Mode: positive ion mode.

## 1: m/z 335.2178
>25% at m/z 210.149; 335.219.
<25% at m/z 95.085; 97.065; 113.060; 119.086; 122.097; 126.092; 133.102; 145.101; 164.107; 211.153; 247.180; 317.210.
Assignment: Best ion formula, uncertain: C15H31N2O6+. This ion alone may not settle the call. Retention 4.5 min.

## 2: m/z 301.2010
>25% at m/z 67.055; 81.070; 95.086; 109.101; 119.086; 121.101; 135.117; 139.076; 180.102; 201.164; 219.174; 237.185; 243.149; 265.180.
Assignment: Ion C16H29O5+, likely [M+H]+ of C16H28O5; structure open. Retention 4.1 min.
Possible structures for C16H28O5 [M+H]+ (probability): 0.11 O=C(O)CCCCCCCC(=O)CCCCCCC(=O)O (in silico); 0.89 not listed

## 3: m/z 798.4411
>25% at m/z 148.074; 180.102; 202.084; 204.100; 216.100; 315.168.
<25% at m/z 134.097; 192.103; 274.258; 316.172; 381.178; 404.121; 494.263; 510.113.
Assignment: Unassigned. Retention 4.4 min.

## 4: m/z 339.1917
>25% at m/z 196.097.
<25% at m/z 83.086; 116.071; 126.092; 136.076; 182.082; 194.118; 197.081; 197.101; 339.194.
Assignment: Best ion formula, uncertain: C17H27N2O5+. This ion alone may not settle the call. Retention 2.6 min.

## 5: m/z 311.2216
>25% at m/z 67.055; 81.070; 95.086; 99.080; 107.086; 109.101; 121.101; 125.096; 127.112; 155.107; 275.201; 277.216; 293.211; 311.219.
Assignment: Unknown. Retention 4.1 min.

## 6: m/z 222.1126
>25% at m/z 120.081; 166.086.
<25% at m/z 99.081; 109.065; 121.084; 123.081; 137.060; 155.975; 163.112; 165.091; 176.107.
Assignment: C12H15NO3, [M+H]+: N(C(=O)CC)C(Cc1ccccc1)C(=O)O or an isomer (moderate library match). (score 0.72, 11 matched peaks). Retention 3.0 min.

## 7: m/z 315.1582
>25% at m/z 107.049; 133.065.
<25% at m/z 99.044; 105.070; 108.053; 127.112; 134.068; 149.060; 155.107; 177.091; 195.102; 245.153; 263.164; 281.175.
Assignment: [M+H]+ of C19H22O4. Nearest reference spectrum Platyphyllonol, O=C(CCc1ccc(O)cc1)CC(O)CCc1ccc(O)cc1; the fit is partial, so an isomer is as likely. Compound class: Diarylheptanoids. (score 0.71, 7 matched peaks). Retention 3.6 min.

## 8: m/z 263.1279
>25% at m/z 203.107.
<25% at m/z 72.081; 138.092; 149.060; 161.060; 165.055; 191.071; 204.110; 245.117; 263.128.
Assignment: Composition C15H19O4+; not identified further. Retention 3.3 min.

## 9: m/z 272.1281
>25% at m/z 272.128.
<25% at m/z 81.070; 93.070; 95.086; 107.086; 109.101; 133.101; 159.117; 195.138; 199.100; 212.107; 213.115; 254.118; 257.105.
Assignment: Ion C16H18NO3+, likely [M+H]+ of C16H17NO3; structure open. Retention 3.7 min.

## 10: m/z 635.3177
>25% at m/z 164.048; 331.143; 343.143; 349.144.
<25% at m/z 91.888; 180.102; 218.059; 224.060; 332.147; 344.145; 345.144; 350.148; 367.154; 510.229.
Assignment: Unknown. Retention 4.5 min.

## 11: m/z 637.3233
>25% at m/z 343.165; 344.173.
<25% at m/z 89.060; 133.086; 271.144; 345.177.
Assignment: No annotation. Retention 3.2 min.

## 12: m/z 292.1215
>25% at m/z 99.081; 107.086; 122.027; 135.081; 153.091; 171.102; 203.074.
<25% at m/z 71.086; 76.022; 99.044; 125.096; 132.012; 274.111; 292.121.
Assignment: Ion C12H22NO5S+, likely [M+H]+ of C12H21NO5S; structure open. Likely class: Carboxylic acids and derivatives. Retention 2.8 min.

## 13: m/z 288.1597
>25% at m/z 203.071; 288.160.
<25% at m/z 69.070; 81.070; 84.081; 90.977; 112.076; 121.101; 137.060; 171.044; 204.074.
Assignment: Composition C17H22NO3+; not identified further. Retention 4.0 min.

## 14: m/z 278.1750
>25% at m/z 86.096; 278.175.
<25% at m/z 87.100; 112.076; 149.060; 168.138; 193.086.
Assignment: Composition C16H24NO3+; not identified further. Likely class: Piperidines. Retention 3.6 min.

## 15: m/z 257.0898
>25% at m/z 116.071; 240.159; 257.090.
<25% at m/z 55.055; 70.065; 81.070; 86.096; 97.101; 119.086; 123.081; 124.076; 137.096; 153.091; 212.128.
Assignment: Composition C12H14N2NaO3+; not identified further. This ion alone may not settle the call. Retention 2.8 min.

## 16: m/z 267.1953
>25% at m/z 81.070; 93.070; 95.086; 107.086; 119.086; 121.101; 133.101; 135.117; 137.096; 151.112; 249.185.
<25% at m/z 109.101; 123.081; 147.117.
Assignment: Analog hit: FA 18:2;O3 | [M+H-H2O]+ | delta -44.0262 | -C2H4O. 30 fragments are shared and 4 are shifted. That gives C16H27O3+. The link is tentative. Retention 3.9 min.

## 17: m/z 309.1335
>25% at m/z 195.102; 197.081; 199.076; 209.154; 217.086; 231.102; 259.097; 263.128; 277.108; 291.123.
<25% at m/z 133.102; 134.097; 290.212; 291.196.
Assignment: Ion C16H21O6+, likely [M+H]+ of C16H20O6; structure open. Retention 4.0 min.
Possible structures for C16H20O6 [M+H]+ (probability): 0.10 COC1=C(OC)C(=O)C(CC=C(C)CCC(=O)O)=C(C)C1=O; 0.07 COC1=C(OC)C(=O)C(CCC2(C)CCC(=O)O2)=C(C)C1=O; 0.05 COCC12C(=O)C(OC)=CC(=O)C1CC=C(C)C2CC(=O)O; 0.78 not listed

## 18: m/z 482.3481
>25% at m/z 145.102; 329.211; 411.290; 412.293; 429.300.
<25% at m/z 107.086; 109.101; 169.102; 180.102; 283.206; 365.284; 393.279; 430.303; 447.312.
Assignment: Composition C27H48NO6+; not identified further. Likely class: Steroids and steroid derivatives. Retention 4.3 min.

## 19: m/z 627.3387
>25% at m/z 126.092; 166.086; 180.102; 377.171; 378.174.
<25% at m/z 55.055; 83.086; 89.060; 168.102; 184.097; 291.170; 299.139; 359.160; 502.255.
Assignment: Ion C33H47N4O8+, likely [M+H]+ of C33H46N4O8; structure open. Likely class: Tetrapyrroles and derivatives. Retention 3.7 min.

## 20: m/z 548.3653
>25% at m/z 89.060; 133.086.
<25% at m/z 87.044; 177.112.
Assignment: Ion C24H54NO12+, likely [M+NH4]+ of C24H50O12; structure open. Likely class: Organooxygen compounds. Retention 2.7 min.
Possible structures for C24H50O12 [M+NH4]+ (probability): 0.13 CCOCCOCCOCCOCCOCCOCCOCCOCCOCCOCCOCCO (in silico); 0.87 not listed
